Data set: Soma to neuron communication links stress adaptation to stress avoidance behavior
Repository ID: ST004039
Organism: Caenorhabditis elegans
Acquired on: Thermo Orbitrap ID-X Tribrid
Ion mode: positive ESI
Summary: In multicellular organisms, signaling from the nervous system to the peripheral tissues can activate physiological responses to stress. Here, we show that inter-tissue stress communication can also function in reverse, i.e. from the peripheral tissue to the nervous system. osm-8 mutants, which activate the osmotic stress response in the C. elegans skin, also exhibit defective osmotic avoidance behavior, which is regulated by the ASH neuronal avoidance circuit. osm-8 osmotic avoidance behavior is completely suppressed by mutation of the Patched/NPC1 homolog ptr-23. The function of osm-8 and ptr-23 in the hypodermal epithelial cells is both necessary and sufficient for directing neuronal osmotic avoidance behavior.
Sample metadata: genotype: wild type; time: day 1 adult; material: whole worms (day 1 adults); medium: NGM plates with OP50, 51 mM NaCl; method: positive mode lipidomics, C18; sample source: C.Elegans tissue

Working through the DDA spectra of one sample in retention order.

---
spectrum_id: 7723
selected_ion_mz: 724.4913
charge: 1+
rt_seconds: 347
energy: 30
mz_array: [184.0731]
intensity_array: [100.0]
annotation: ["C5H15NO4P+"]
Call: Lipid: PC 32:5 (C40H70NO8P, [M+H]+). Sum composition; the individual chains are not resolved.

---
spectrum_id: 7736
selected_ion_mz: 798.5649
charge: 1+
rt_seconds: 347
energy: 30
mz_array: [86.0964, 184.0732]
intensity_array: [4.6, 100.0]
annotation: ["C5H12N+", "C5H15NO4P+"]
Call: Lipid PC 36:4;O (C44H80NO9P, [M+H]+); chains and positions are not fixed.

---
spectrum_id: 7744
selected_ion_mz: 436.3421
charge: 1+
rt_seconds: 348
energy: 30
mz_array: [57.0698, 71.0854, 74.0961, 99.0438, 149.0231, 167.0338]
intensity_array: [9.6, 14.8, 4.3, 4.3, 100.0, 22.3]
annotation: ["C4H9+", "C5H11+", null, "C5H7O2+", "C8H5O3+", "C8H7O4+"]
Call: Ion C26H46NO4+, likely [M+NH4]+ of C26H42O4; structure open.

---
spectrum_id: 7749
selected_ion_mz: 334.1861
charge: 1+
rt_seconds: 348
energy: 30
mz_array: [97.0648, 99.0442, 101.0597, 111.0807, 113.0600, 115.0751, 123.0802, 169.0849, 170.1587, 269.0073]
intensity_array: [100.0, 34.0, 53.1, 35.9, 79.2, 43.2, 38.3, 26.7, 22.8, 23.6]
annotation: ["C6H9O+", "C5H7O2+", "C5H9O2+", "C7H11O+", "C6H9O2+", "C6H11O2+", "C8H11O+", "C9H13O3+", null, null]
Call: Composition C15H28NO7+; not identified further.

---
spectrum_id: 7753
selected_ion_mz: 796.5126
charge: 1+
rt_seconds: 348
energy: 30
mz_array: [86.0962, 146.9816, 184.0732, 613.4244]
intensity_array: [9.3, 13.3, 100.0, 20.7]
annotation: ["C5H12N+", null, "C5H15NO4P+", "C41H57O4+"]
Call: Ion C43H75NO10P+, likely [M+H]+ of C43H74NO10P; structure open. Class: Glycerophospholipids.

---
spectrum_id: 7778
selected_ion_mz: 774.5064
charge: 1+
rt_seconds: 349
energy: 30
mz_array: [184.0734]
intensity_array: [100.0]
annotation: ["C5H15NO4P+"]
Call: Ion C44H73NO8P+, likely [M+H]+ of C44H72NO8P; structure open. Class: Glycerophospholipids.

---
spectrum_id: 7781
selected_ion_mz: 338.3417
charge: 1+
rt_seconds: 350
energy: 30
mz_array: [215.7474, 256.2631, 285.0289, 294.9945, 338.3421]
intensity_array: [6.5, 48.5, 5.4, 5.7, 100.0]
annotation: [null, "C16H34NO+ loss of C6H10", null, null, "C22H44NO+ (precursor)"]
Call: Composition C22H44NO+; not identified further.

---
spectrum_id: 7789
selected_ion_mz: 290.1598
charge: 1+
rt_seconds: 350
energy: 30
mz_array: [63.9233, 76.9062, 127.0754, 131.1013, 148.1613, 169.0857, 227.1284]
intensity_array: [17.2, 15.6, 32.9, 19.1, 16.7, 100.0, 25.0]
annotation: [null, null, "C7H11O2+", null, null, "C9H13O3+", null]
Call: Ion C13H24NO6+, likely [M+NH4]+ of C13H20O6; structure open.

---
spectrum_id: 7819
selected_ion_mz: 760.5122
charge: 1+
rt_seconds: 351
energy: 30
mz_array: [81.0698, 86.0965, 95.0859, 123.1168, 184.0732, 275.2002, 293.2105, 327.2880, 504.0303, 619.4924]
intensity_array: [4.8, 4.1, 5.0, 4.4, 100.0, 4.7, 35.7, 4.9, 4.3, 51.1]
annotation: ["C6H9+", "C5H12N+", "C7H11+", "C9H15+", "C5H15NO4P+", "C18H27O2+", "C18H29O3+", "C20H39O3+", null, "C38H67O6+"]
Call: Composition C40H75NO10P+; not identified further. Class: Glycerophospholipids.

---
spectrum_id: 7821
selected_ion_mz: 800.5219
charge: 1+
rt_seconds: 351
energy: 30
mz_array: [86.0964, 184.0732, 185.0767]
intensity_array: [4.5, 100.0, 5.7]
annotation: ["C5H12N+", "C5H15NO4P+", null]
Call: [M+H]+ of PC 38:9, C46H74NO8P (rule-based lipid annotation). Sum composition; the individual chains are not resolved.

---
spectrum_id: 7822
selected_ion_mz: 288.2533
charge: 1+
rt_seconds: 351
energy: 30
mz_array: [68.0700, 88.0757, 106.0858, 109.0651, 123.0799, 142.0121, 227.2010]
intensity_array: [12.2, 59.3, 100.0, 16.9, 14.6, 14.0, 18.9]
annotation: [null, "C4H10NO+", "C4H12NO2+", "C7H9O+", "C8H11O+", null, "C14H27O2+ loss of C2H7NO"]
Call: [M+H]+ of C16H33NO3: Lauryl diethanolamide, CCCCCCCCCCCC(=O)N(CCO)CCO, or an isomer much like it. Class: Fatty Acyls.
Chance of each structure for C16H33NO3 [M+H]+: Lauryl diethanolamide, CCCCCCCCCCCC(=O)N(CCO)CCO (15%); none of these (85%)

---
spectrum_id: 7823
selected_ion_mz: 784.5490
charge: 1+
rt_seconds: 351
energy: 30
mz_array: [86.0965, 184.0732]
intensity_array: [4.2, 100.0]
annotation: ["C5H12N+", "C5H15NO4P+"]
Call: Tentative composition C43H79NO9P+.

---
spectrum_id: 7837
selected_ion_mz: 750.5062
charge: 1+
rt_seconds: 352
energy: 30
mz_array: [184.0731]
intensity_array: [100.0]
annotation: ["C5H15NO4P+"]
Call: PC 34:6, C42H72NO8P, [M+H]+; phosphatidylcholine by its class-specific fragments. Sum composition; the individual chains are not resolved.

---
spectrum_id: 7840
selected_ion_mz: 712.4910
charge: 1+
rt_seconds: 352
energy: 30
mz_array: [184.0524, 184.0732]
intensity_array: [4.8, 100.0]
annotation: [null, "C5H15NO4P+"]
Call: Composition C39H71NO8P+; not identified further. Class: Glycerophospholipids.

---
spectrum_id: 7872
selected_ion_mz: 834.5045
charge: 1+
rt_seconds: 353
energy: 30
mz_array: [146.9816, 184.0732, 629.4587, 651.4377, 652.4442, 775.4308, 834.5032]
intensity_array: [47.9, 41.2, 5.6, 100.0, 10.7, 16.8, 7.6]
annotation: ["C2H5NaO4P+", null, null, null, "C38H64NNaO4P+", "C44H65NaO8P+ loss of C3H9N", "C47H74NNaO8P+ (precursor)"]
Call: Tentative composition C47H74NNaO8P+.

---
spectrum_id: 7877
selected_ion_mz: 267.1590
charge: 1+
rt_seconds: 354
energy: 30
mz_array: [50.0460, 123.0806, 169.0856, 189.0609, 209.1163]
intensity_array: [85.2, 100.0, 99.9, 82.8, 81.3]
annotation: [null, "C8H11O+", "C9H13O3+ loss of C6H10O", null, "C12H17O3+ loss of C3H6O"]
Call: Composition C15H23O4+; not identified further.

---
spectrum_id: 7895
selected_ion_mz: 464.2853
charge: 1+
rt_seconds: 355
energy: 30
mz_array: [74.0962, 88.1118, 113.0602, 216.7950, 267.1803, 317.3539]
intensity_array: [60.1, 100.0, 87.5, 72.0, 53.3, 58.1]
annotation: ["C4H12N+", "C5H14N+", "C6H9O2+", null, "C12H27O6+", null]
Call: Composition C22H42NO9+; not identified further. Another ion of the same compound would help confirm this.

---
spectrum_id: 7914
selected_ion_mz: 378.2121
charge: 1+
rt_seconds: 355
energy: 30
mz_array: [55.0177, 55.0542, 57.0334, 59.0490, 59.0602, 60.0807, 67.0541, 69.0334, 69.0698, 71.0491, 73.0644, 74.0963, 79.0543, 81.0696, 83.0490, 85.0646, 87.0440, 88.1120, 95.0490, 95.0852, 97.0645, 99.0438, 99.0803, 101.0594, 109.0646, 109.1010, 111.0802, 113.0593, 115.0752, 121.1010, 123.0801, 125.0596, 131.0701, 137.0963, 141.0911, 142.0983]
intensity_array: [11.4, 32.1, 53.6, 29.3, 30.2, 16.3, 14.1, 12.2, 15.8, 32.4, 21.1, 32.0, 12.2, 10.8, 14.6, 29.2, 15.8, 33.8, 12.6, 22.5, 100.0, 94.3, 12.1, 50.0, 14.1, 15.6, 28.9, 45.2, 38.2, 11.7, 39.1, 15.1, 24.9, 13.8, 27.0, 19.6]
annotation: ["C3H3O+", "C4H7+", "C3H5O+", "C3H7O+", null, "C3H10N+", "C5H7+", "C4H5O+", "C5H9+", "C4H7O+", "C4H9O+", "C4H12N+", "C6H7+", "C6H9+", "C5H7O+", "C5H9O+", "C4H7O2+", "C5H14N+", "C6H7O+", "C7H11+", "C6H9O+", "C5H7O2+", "C6H11O+", "C5H9O2+", "C7H9O+", "C8H13+", "C7H11O+", "C6H9O2+", "C6H11O2+", "C9H13+", "C8H11O+", "C7H9O2+", "C6H11O3+", "C9H13O+", "C8H13O2+", null]
Call: Tentative composition C17H32NO8+.
